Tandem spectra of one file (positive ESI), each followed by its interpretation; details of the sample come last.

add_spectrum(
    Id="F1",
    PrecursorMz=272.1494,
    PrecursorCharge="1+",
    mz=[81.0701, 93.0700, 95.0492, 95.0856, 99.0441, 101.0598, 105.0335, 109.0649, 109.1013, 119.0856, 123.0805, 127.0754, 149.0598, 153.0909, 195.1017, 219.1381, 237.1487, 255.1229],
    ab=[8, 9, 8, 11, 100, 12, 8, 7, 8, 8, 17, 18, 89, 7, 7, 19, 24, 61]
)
Ion C13H22NO5+, likely [M+NH4]+ of C13H18O5; structure open. It comes off at 370 s.
Assigned peaks: 255.1229: C13H19O5+ (NH3 lost) | 195.1017: C11H15O3+ (C2H7NO2 lost) | 153.0909: C9H13O2+ | 149.0598: C9H9O2+ | 127.0754: C7H11O2+ | 123.0805: C8H11O+ | 119.0856: C9H11+ | 109.1013: C8H13+ | 109.0649: C7H9O+ | 105.0335: C7H5O+ | 101.0598: C5H9O2+ | 99.0441: C5H7O2+ | 95.0856: C7H11+ | 95.0492: C6H7O+ | 93.0700: C7H9+ | 81.0701: C6H9+

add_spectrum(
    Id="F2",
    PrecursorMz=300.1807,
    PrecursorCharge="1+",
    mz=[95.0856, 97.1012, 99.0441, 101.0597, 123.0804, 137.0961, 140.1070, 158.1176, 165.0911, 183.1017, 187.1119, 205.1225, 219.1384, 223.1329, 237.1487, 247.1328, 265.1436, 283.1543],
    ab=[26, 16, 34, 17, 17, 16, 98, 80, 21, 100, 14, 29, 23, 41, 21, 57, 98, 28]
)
Composition C15H26NO5+; not identified further. It comes off at 370 s.
Assigned peaks: 283.1543: C15H23O5+ (NH3 lost) | 265.1436: C15H21O4+ (H2O + NH3 lost) | 247.1328: C15H19O3+ (2 H2O + NH3 lost) | 237.1487: C14H21O3+ (CH5NO2 lost) | 223.1329: C13H19O3+ (C2H7NO2 lost) | 219.1384: C14H19O2+ (CH7NO3 lost) | 205.1225: C13H17O2+ (C2H9NO3 lost) | 187.1119: C13H15O+ | 183.1017: C10H15O3+ | 165.0911: C10H13O2+ | 158.1176: C8H16NO2+ | 137.0961: C9H13O+ | 123.0804: C8H11O+ | 101.0597: C5H9O2+ | 99.0441: C5H7O2+ | 97.1012: C7H13+ | 95.0856: C7H11+

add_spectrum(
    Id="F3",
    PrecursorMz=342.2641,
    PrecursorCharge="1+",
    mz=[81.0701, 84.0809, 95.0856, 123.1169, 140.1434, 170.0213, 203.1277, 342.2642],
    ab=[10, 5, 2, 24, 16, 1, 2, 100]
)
Composition C19H36NO4+; not identified further. Likely class: Fatty Acyls. It comes off at 372 s.
Assigned peaks: 342.2642: C19H36NO4+ precursor | 203.1277: C10H19O4+ | 140.1434: C9H18N+ | 123.1169: C9H15+ | 95.0856: C7H11+ | 84.0809: C5H10N+ | 81.0701: C6H9+

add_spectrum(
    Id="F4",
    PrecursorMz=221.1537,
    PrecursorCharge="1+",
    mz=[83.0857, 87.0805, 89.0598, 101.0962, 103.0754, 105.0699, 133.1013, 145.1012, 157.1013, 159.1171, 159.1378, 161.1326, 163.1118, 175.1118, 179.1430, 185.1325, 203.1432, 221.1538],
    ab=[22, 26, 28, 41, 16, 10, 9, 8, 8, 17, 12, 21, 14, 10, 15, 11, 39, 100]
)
Composition C14H21O2+; not identified further. It comes off at 374 s.
Assigned peaks: 221.1538: C14H21O2+ precursor | 203.1432: C14H19O+ (H2O lost) | 185.1325: C14H17+ (2 H2O lost) | 179.1430: C12H19O+ (C2H2O lost) | 175.1118: C12H15O+ (C2H6O lost) | 163.1118: C11H15O+ (C3H6O lost) | 161.1326: C12H17+ (C2H4O2 lost) | 159.1171: C12H15+ (C2H6O2 lost) | 157.1013: C12H13+ (C2H8O2 lost) | 145.1012: C11H13+ (C3H8O2 lost) | 133.1013: C10H13+ (C4H8O2 lost) | 105.0699: C8H9+ | 103.0754: C5H11O2+ | 101.0962: C6H13O+ | 87.0805: C5H11O+ | 83.0857: C6H11+

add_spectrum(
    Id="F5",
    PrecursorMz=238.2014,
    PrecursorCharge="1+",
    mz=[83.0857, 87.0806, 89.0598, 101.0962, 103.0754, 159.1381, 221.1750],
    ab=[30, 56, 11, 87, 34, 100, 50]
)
Ion C11H28NO4+, likely [M+NH4]+ of C11H24O4; structure open. Likely class: Organooxygen compounds. It comes off at 375 s.
Assigned peaks: 221.1750: C11H25O4+ (NH3 lost) | 159.1381: C9H19O2+ (C2H9NO2 lost) | 103.0754: C5H11O2+ | 101.0962: C6H13O+ | 89.0598: C4H9O2+ | 87.0806: C5H11O+ | 83.0857: C6H11+

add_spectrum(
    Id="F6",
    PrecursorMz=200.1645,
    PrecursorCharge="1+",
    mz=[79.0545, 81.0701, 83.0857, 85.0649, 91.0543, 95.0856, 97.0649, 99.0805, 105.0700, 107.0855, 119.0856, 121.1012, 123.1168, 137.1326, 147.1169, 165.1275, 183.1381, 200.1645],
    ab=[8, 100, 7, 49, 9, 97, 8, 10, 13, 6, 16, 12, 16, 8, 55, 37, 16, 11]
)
Composition C11H22NO2+; not identified further. It comes off at 377 s.
Assigned peaks: 200.1645: C11H22NO2+ precursor | 183.1381: C11H19O2+ (NH3 lost) | 165.1275: C11H17O+ (H2O + NH3 lost) | 147.1169: C11H15+ (2 H2O + NH3 lost) | 137.1326: C10H17+ (CH5NO2 lost) | 123.1168: C9H15+ (C2H7NO2 lost) | 119.0856: C9H11+ (C2H11NO2 lost) | 107.0855: C8H11+ (C3H11NO2 lost) | 105.0700: C8H9+ (C3H13NO2 lost) | 99.0805: C6H11O+ | 97.0649: C6H9O+ | 95.0856: C7H11+ | 91.0543: C7H7+ | 85.0649: C5H9O+ | 83.0857: C6H11+ | 81.0701: C6H9+ | 79.0545: C6H7+

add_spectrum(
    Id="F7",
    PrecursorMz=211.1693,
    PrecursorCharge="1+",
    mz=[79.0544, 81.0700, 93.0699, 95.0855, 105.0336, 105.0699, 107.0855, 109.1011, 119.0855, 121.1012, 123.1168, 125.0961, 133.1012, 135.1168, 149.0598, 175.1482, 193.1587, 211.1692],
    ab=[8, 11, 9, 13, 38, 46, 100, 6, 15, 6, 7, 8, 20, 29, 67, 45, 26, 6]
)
Ion C13H23O2+, likely [M+H]+ of C13H22O2; structure open. It comes off at 378 s.
Assigned peaks: 211.1692: C13H23O2+ precursor | 193.1587: C13H21O+ (H2O lost) | 175.1482: C13H19+ (2 H2O lost) | 135.1168: C10H15+ (C3H8O2 lost) | 133.1012: C10H13+ (C3H10O2 lost) | 125.0961: C8H13O+ (C5H10O lost) | 123.1168: C9H15+ (C4H8O2 lost) | 109.1011: C8H13+ | 107.0855: C8H11+ | 105.0699: C8H9+ | 95.0855: C7H11+ | 93.0699: C7H9+ | 81.0700: C6H9+ | 79.0544: C6H7+

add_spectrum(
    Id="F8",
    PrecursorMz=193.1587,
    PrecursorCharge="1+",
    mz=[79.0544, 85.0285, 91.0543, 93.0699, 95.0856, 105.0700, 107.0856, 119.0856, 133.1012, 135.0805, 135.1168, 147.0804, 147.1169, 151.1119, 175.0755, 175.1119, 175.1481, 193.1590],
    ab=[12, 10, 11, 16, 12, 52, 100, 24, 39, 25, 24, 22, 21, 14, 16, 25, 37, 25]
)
Composition C13H21O+; not identified further. Co-elutes with F7, which gives this ion as a fragment: possibly formed in the source. It comes off at 379 s.
Assigned peaks: 193.1590: C13H21O+ precursor | 175.1481: C13H19+ (H2O lost) | 151.1119: C10H15O+ (C3H6 lost) | 147.1169: C11H15+ (C2H6O lost) | 135.1168: C10H15+ (C3H6O lost) | 135.0805: C9H11O+ (C4H10 lost) | 133.1012: C10H13+ (C3H8O lost) | 119.0856: C9H11+ (C4H10O lost) | 107.0856: C8H11+ (C5H10O lost) | 105.0700: C8H9+ (C5H12O lost) | 95.0856: C7H11+ (C6H10O lost) | 93.0699: C7H9+ | 91.0543: C7H7+ | 79.0544: C6H7+

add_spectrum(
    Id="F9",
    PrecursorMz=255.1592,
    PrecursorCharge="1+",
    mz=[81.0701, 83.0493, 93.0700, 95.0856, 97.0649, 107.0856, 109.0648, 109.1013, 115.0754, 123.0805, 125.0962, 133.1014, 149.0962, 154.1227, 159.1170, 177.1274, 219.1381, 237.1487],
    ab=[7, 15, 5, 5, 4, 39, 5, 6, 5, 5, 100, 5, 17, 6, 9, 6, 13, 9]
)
Composition C14H23O4+; not identified further. It comes off at 379 s.
Assigned peaks: 237.1487: C14H21O3+ (H2O lost) | 219.1381: C14H19O2+ (2 H2O lost) | 177.1274: C12H17O+ (C2H6O3 lost) | 159.1170: C12H15+ (C2H8O4 lost) | 149.0962: C10H13O+ | 133.1014: C10H13+ | 125.0962: C8H13O+ | 123.0805: C8H11O+ | 115.0754: C6H11O2+ | 109.1013: C8H13+ | 109.0648: C7H9O+ | 107.0856: C8H11+ | 97.0649: C6H9O+ | 95.0856: C7H11+ | 93.0700: C7H9+ | 83.0493: C5H7O+ | 81.0701: C6H9+

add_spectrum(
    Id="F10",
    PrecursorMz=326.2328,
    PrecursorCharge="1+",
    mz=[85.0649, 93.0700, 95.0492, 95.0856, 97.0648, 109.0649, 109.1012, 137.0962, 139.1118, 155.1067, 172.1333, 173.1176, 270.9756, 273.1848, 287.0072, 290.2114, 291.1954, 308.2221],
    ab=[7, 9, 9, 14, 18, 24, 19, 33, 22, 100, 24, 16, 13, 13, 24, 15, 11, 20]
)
Composition C18H32NO4+; not identified further. It comes off at 379 s.
Assigned peaks: 308.2221: C18H30NO3+ (H2O lost) | 291.1954: C18H27O3+ (H2O + NH3 lost) | 290.2114: C18H28NO2+ (2 H2O lost) | 273.1848: C18H25O2+ (2 H2O + NH3 lost) | 173.1176: C9H17O3+ | 172.1333: C9H18NO2+ | 155.1067: C9H15O2+ | 139.1118: C9H15O+ | 137.0962: C9H13O+ | 109.1012: C8H13+ | 109.0649: C7H9O+ | 97.0648: C6H9O+ | 95.0856: C7H11+ | 95.0492: C6H7O+ | 93.0700: C7H9+ | 85.0649: C5H9O+

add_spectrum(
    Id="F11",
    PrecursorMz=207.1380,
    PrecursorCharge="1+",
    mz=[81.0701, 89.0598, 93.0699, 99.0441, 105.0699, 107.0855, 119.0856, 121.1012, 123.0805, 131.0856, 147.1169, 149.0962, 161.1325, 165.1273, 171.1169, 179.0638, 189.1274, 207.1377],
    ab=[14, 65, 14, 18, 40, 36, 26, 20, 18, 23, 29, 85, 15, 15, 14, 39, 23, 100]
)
Composition C13H19O2+; not identified further. It comes off at 380 s.
Assigned peaks: 207.1377: C13H19O2+ precursor | 189.1274: C13H17O+ (H2O lost) | 171.1169: C13H15+ (2 H2O lost) | 165.1273: C11H17O+ (C2H2O lost) | 161.1325: C12H17+ (CH2O2 lost) | 149.0962: C10H13O+ (C3H6O lost) | 147.1169: C11H15+ (C2H4O2 lost) | 131.0856: C10H11+ (C3H8O2 lost) | 123.0805: C8H11O+ (C5H8O lost) | 119.0856: C9H11+ (C4H8O2 lost) | 107.0855: C8H11+ | 105.0699: C8H9+ | 99.0441: C5H7O2+ | 93.0699: C7H9+ | 81.0701: C6H9+

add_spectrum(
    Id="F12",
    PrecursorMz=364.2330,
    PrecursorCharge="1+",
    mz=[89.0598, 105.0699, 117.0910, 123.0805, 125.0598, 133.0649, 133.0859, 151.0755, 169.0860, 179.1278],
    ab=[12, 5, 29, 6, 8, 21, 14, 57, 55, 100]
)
Ion C17H34NO7+, likely [M+NH4]+ of C17H30O7; structure open. It comes off at 382 s.
Assigned peaks: 179.1278: C8H19O4+ | 169.0860: C9H13O3+ | 151.0755: C9H11O2+ | 133.0859: C6H13O3+ | 133.0649: C9H9O+ | 125.0598: C7H9O2+ | 123.0805: C8H11O+ | 117.0910: C6H13O2+ | 105.0699: C8H9+ | 89.0598: C4H9O2+

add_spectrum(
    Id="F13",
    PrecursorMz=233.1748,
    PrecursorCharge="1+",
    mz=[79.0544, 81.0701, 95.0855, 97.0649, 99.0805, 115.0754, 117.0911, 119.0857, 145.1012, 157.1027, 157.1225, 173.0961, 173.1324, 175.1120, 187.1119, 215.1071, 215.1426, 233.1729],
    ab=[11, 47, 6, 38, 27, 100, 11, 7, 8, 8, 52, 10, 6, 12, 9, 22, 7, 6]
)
Composition C12H25O4+; not identified further. It comes off at 383 s.
Assigned peaks: 233.1729: C12H25O4+ precursor | 157.1225: C9H17O2+ (C3H8O2 lost) | 145.1012: C11H13+ (CH12O4 lost) | 119.0857: C9H11+ | 117.0911: C6H13O2+ | 115.0754: C6H11O2+ | 99.0805: C6H11O+ | 97.0649: C6H9O+ | 95.0855: C7H11+ | 81.0701: C6H9+ | 79.0544: C6H7+

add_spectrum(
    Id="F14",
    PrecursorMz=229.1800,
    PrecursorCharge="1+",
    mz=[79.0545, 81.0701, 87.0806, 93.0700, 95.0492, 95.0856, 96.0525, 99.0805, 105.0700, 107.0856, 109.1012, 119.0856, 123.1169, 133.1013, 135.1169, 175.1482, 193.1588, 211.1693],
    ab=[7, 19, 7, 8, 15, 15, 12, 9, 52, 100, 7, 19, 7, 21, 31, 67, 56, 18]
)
Ion C13H25O3+, likely [M+H]+ of C13H24O3; structure open. It comes off at 384 s.
Assigned peaks: 211.1693: C13H23O2+ (H2O lost) | 193.1588: C13H21O+ (2 H2O lost) | 175.1482: C13H19+ (3 H2O lost) | 135.1169: C10H15+ (C3H10O3 lost) | 133.1013: C10H13+ (C3H12O3 lost) | 123.1169: C9H15+ | 119.0856: C9H11+ | 109.1012: C8H13+ | 107.0856: C8H11+ | 105.0700: C8H9+ | 99.0805: C6H11O+ | 95.0856: C7H11+ | 95.0492: C6H7O+ | 93.0700: C7H9+ | 87.0806: C5H11O+ | 81.0701: C6H9+ | 79.0545: C6H7+

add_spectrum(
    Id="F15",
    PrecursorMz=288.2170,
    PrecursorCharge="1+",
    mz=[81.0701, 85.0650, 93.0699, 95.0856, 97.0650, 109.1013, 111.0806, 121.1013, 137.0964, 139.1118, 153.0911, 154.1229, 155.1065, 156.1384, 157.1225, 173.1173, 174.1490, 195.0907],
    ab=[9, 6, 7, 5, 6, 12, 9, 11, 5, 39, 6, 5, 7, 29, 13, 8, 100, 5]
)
Composition C15H30NO4+; not identified further. It comes off at 384 s.
Assigned peaks: 174.1490: C9H20NO2+ | 173.1173: C9H17O3+ | 157.1225: C9H17O2+ | 156.1384: C9H18NO+ | 155.1065: C9H15O2+ | 154.1229: C9H16NO+ | 153.0911: C9H13O2+ | 139.1118: C9H15O+ | 137.0964: C9H13O+ | 111.0806: C7H11O+ | 109.1013: C8H13+ | 97.0650: C6H9O+ | 95.0856: C7H11+ | 93.0699: C7H9+ | 85.0650: C5H9O+ | 81.0701: C6H9+

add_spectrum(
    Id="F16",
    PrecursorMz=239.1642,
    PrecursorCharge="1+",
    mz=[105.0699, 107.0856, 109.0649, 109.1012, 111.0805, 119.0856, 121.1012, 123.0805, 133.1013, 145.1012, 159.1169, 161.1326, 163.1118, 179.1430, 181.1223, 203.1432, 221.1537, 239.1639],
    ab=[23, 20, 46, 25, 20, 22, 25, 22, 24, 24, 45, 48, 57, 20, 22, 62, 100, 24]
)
Composition C14H23O3+; not identified further. It comes off at 384 s.
Assigned peaks: 239.1639: C14H23O3+ precursor | 221.1537: C14H21O2+ (H2O lost) | 203.1432: C14H19O+ (2 H2O lost) | 181.1223: C11H17O2+ (C3H6O lost) | 179.1430: C12H19O+ (C2H4O2 lost) | 163.1118: C11H15O+ (C3H8O2 lost) | 161.1326: C12H17+ (C2H6O3 lost) | 159.1169: C12H15+ (C2H8O3 lost) | 145.1012: C11H13+ (C3H10O3 lost) | 133.1013: C10H13+ | 123.0805: C8H11O+ | 119.0856: C9H11+ | 111.0805: C7H11O+ | 109.1012: C8H13+ | 109.0649: C7H9O+ | 107.0856: C8H11+ | 105.0699: C8H9+

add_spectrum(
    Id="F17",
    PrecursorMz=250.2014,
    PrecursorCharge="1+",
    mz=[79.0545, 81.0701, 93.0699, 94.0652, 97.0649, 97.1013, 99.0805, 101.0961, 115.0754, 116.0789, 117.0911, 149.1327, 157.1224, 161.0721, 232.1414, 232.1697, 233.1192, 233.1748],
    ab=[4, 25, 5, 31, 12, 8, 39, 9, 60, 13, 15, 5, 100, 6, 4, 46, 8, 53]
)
Composition C12H28NO4+; not identified further. It comes off at 385 s.
Assigned peaks: 233.1748: C12H25O4+ (NH3 lost) | 157.1224: C9H17O2+ (C3H11NO2 lost) | 149.1327: C11H17+ | 117.0911: C6H13O2+ | 115.0754: C6H11O2+ | 101.0961: C6H13O+ | 99.0805: C6H11O+ | 97.1013: C7H13+ | 97.0649: C6H9O+ | 93.0699: C7H9+ | 81.0701: C6H9+ | 79.0545: C6H7+

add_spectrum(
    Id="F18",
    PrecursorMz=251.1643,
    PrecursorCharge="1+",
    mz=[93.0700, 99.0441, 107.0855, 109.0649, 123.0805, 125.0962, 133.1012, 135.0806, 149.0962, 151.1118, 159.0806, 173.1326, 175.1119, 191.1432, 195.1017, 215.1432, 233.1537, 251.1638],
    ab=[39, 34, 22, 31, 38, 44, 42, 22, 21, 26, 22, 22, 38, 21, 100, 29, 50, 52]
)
Ion C15H23O3+, likely [M+H]+ of C15H22O3; structure open. It comes off at 387 s.
Assigned peaks: 251.1638: C15H23O3+ precursor | 233.1537: C15H21O2+ (H2O lost) | 215.1432: C15H19O+ (2 H2O lost) | 195.1017: C11H15O3+ (C4H8 lost) | 191.1432: C13H19O+ (C2H4O2 lost) | 175.1119: C12H15O+ (C3H8O2 lost) | 173.1326: C13H17+ (C2H6O3 lost) | 151.1118: C10H15O+ | 149.0962: C10H13O+ | 135.0806: C9H11O+ | 133.1012: C10H13+ | 125.0962: C8H13O+ | 123.0805: C8H11O+ | 109.0649: C7H9O+ | 107.0855: C8H11+ | 99.0441: C5H7O2+ | 93.0700: C7H9+

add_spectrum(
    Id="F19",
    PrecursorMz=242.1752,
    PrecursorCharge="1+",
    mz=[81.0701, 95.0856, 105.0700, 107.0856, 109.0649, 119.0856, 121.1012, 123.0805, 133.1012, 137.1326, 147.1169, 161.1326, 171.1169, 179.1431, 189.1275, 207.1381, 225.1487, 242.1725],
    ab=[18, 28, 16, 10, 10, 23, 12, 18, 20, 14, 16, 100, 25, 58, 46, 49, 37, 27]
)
Composition C13H24NO3+; not identified further. It comes off at 390 s.
Assigned peaks: 242.1725: C13H24NO3+ precursor | 225.1487: C13H21O3+ (NH3 lost) | 207.1381: C13H19O2+ (H2O + NH3 lost) | 189.1275: C13H17O+ (2 H2O + NH3 lost) | 179.1431: C12H19O+ (CH5NO2 lost) | 171.1169: C13H15+ (H9NO3 lost) | 161.1326: C12H17+ (CH7NO3 lost) | 147.1169: C11H15+ (C2H9NO3 lost) | 137.1326: C10H17+ | 133.1012: C10H13+ | 123.0805: C8H11O+ | 119.0856: C9H11+ | 109.0649: C7H9O+ | 107.0856: C8H11+ | 105.0700: C8H9+ | 95.0856: C7H11+ | 81.0701: C6H9+

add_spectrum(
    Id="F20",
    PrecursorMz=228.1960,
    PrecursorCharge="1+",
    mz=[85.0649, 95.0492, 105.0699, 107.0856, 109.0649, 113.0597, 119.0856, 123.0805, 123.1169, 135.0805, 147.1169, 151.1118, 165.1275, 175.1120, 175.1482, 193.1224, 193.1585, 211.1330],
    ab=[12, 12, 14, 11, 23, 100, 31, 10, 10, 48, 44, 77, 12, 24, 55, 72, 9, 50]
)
Composition C13H26NO2+; not identified further. It comes off at 390 s.
Assigned peaks: 193.1585: C13H21O+ (H2O + NH3 lost) | 175.1482: C13H19+ (2 H2O + NH3 lost) | 165.1275: C11H17O+ (C2H9NO lost) | 151.1118: C10H15O+ (C3H11NO lost) | 147.1169: C11H15+ (C2H11NO2 lost) | 123.1169: C9H15+ | 123.0805: C8H11O+ | 119.0856: C9H11+ | 113.0597: C6H9O2+ | 109.0649: C7H9O+ | 107.0856: C8H11+ | 105.0699: C8H9+ | 95.0492: C6H7O+ | 85.0649: C5H9O+

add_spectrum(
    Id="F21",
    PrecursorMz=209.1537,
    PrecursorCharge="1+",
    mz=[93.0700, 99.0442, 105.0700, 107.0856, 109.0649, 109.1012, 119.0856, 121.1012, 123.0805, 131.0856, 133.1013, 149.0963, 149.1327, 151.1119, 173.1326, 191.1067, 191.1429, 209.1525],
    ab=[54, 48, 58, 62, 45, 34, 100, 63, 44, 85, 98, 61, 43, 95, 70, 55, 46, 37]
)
Composition C13H21O2+; not identified further. It comes off at 392 s.
Assigned peaks: 209.1525: C13H21O2+ precursor | 191.1429: C13H19O+ (H2O lost) | 173.1326: C13H17+ (2 H2O lost) | 151.1119: C10H15O+ (C3H6O lost) | 149.1327: C11H17+ (C2H4O2 lost) | 149.0963: C10H13O+ (C3H8O lost) | 133.1013: C10H13+ (C3H8O2 lost) | 131.0856: C10H11+ (C3H10O2 lost) | 123.0805: C8H11O+ (C5H10O lost) | 119.0856: C9H11+ (C4H10O2 lost) | 109.1012: C8H13+ | 109.0649: C7H9O+ | 107.0856: C8H11+ | 105.0700: C8H9+ | 99.0442: C5H7O2+ | 93.0700: C7H9+

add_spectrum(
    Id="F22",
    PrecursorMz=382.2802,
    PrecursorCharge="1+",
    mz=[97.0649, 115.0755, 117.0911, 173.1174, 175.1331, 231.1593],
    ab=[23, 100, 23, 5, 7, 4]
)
Ion C18H40NO7+, likely [M+NH4]+ of C18H36O7; structure open. It comes off at 394 s.
Ranked candidates for C18H36O7 [M+NH4]+: CC(O)COC(C)COC(C)COC(C)COC(C)COCC1CO1 (in silico), p=0.07 | CC(O)COC(C)COCC(C)OCC(C)OCC1COC(C)(C)O1, p=0.04 | CC(=O)COCC(C)OCC(C)OCC(C)OCC(C)OCC(C)O (in silico), p=0.03 | not listed, p=0.86
Assigned peaks: 175.1331: C9H19O3+ | 173.1174: C9H17O3+ | 117.0911: C6H13O2+ | 115.0755: C6H11O2+ | 97.0649: C6H9O+

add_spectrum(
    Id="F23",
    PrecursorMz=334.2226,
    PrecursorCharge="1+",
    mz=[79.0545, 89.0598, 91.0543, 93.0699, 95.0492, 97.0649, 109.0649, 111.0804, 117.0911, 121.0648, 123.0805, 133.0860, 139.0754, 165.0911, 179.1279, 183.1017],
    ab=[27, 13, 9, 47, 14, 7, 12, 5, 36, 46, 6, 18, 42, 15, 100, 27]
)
Composition C16H32NO6+; not identified further. It comes off at 396 s.
Assigned peaks: 183.1017: C10H15O3+ | 179.1279: C8H19O4+ | 165.0911: C10H13O2+ | 139.0754: C8H11O2+ | 133.0860: C6H13O3+ | 123.0805: C8H11O+ | 121.0648: C8H9O+ | 117.0911: C6H13O2+ | 111.0804: C7H11O+ | 109.0649: C7H9O+ | 97.0649: C6H9O+ | 95.0492: C6H7O+ | 93.0699: C7H9+ | 91.0543: C7H7+ | 89.0598: C4H9O2+ | 79.0545: C6H7+

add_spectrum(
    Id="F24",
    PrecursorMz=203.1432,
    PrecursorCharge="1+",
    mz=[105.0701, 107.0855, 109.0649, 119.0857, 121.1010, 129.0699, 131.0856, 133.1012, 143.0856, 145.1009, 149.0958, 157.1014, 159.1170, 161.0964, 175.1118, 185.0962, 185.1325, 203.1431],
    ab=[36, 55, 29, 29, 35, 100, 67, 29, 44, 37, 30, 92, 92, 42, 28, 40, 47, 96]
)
Composition C14H19O+; not identified further. It comes off at 398 s.
Assigned peaks: 203.1431: C14H19O+ precursor | 185.1325: C14H17+ (H2O lost) | 175.1118: C12H15O+ (C2H4 lost) | 161.0964: C11H13O+ (C3H6 lost) | 159.1170: C12H15+ (C2H4O lost) | 157.1014: C12H13+ (C2H6O lost) | 149.0958: C10H13O+ (C4H6 lost) | 145.1009: C11H13+ (C3H6O lost) | 143.0856: C11H11+ (C3H8O lost) | 133.1012: C10H13+ (C4H6O lost) | 131.0856: C10H11+ (C4H8O lost) | 129.0699: C10H9+ (C4H10O lost) | 119.0857: C9H11+ (C5H8O lost) | 109.0649: C7H9O+ (C7H10 lost) | 107.0855: C8H11+ (C6H8O lost) | 105.0701: C8H9+ (C6H10O lost)

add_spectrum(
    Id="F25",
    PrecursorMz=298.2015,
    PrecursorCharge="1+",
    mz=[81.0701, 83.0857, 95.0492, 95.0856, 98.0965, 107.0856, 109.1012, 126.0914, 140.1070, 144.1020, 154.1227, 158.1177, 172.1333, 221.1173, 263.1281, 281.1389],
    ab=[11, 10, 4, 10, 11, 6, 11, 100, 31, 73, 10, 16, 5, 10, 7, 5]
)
Composition C16H28NO4+; not identified further. It comes off at 398 s.
Assigned peaks: 221.1173: C13H17O3+ (C3H11NO lost) | 172.1333: C9H18NO2+ | 158.1177: C8H16NO2+ | 154.1227: C9H16NO+ | 144.1020: C7H14NO2+ | 140.1070: C8H14NO+ | 126.0914: C7H12NO+ | 109.1012: C8H13+ | 107.0856: C8H11+ | 98.0965: C6H12N+ | 95.0856: C7H11+ | 95.0492: C6H7O+ | 83.0857: C6H11+ | 81.0701: C6H9+

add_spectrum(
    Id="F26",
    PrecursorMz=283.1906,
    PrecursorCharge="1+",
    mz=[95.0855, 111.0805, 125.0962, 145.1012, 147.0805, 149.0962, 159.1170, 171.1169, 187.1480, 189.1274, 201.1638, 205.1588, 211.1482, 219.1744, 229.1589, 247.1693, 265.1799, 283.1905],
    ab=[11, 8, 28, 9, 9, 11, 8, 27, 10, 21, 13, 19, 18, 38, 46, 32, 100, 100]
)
Ion C16H27O4+, likely [M+H]+ of C16H26O4; structure open. It comes off at 399 s.
Assigned peaks: 283.1905: C16H27O4+ precursor | 265.1799: C16H25O3+ (H2O lost) | 247.1693: C16H23O2+ (2 H2O lost) | 229.1589: C16H21O+ (3 H2O lost) | 219.1744: C15H23O+ (CH2O2 + H2O lost) | 211.1482: C16H19+ (H8O4 lost) | 205.1588: C14H21O+ (C2H6O3 lost) | 201.1638: C15H21+ (CH6O4 lost) | 189.1274: C13H17O+ (C3H10O3 lost) | 187.1480: C14H19+ (C2H8O4 lost) | 171.1169: C13H15+ | 149.0962: C10H13O+ | 147.0805: C10H11O+ | 145.1012: C11H13+ | 125.0962: C8H13O+ | 111.0805: C7H11O+ | 95.0855: C7H11+

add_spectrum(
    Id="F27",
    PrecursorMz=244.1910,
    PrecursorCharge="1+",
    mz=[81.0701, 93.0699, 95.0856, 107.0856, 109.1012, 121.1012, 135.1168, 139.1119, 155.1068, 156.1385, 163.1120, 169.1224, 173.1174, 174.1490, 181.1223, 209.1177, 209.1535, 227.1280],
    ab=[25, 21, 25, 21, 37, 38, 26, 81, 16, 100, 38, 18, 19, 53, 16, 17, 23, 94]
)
Composition C13H26NO3+; not identified further. It comes off at 400 s.
Assigned peaks: 209.1535: C13H21O2+ (H2O + NH3 lost) | 181.1223: C11H17O2+ (C2H9NO lost) | 174.1490: C9H20NO2+ (C4H6O lost) | 173.1174: C9H17O3+ (C4H9N lost) | 169.1224: C10H17O2+ (C3H9NO lost) | 163.1120: C11H15O+ (C2H11NO2 lost) | 156.1385: C9H18NO+ (C4H8O2 lost) | 155.1068: C9H15O2+ (C4H11NO lost) | 139.1119: C9H15O+ | 135.1168: C10H15+ | 109.1012: C8H13+ | 107.0856: C8H11+ | 95.0856: C7H11+ | 93.0699: C7H9+ | 81.0701: C6H9+

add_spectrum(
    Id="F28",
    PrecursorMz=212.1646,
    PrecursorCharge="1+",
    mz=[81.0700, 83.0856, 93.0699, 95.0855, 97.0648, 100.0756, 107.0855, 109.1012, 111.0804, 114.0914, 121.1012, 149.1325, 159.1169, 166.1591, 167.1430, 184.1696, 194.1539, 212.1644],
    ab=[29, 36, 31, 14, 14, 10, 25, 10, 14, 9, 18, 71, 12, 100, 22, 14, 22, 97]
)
Composition C12H22NO2+; not identified further. It comes off at 400 s.
Assigned peaks: 212.1644: C12H22NO2+ precursor | 194.1539: C12H20NO+ (H2O lost) | 184.1696: C11H22NO+ (CO lost) | 167.1430: C11H19O+ (CH3NO lost) | 166.1591: C11H20N+ (CH2O2 lost) | 159.1169: C12H15+ (2 H2O + NH3 lost) | 149.1325: C11H17+ (CH5NO2 lost) | 114.0914: C6H12NO+ (C6H10O lost) | 111.0804: C7H11O+ | 109.1012: C8H13+ | 107.0855: C8H11+ | 100.0756: C5H10NO+ | 97.0648: C6H9O+ | 95.0855: C7H11+ | 93.0699: C7H9+ | 83.0856: C6H11+ | 81.0700: C6H9+

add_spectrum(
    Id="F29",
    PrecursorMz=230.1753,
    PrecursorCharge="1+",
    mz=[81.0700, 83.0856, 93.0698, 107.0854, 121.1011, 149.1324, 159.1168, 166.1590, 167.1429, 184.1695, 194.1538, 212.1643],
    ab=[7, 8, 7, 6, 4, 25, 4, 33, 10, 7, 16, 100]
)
Ion C12H24NO3+, likely [M+H]+ of C12H23NO3; structure open. Likely class: Fatty Acyls. It comes off at 400 s.
Ranked candidates for C12H23NO3 [M+H]+: 12-amino-12-oxododecanoic acid, NC(=O)CCCCCCCCCCC(=O)O (in silico), p=0.21 | not listed, p=0.79
Assigned peaks: 212.1643: C12H22NO2+ (H2O lost) | 194.1538: C12H20NO+ (2 H2O lost) | 184.1695: C11H22NO+ (CH2O2 lost) | 167.1429: C11H19O+ (CH5NO2 lost) | 166.1590: C11H20N+ (CH2O2 + H2O lost) | 159.1168: C12H15+ (H9NO3 lost) | 149.1324: C11H17+ (CH7NO3 lost) | 107.0854: C8H11+ | 93.0698: C7H9+ | 83.0856: C6H11+ | 81.0700: C6H9+

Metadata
Source given for the study: environmental samples
Mass spectrometer: Q Exactive
Study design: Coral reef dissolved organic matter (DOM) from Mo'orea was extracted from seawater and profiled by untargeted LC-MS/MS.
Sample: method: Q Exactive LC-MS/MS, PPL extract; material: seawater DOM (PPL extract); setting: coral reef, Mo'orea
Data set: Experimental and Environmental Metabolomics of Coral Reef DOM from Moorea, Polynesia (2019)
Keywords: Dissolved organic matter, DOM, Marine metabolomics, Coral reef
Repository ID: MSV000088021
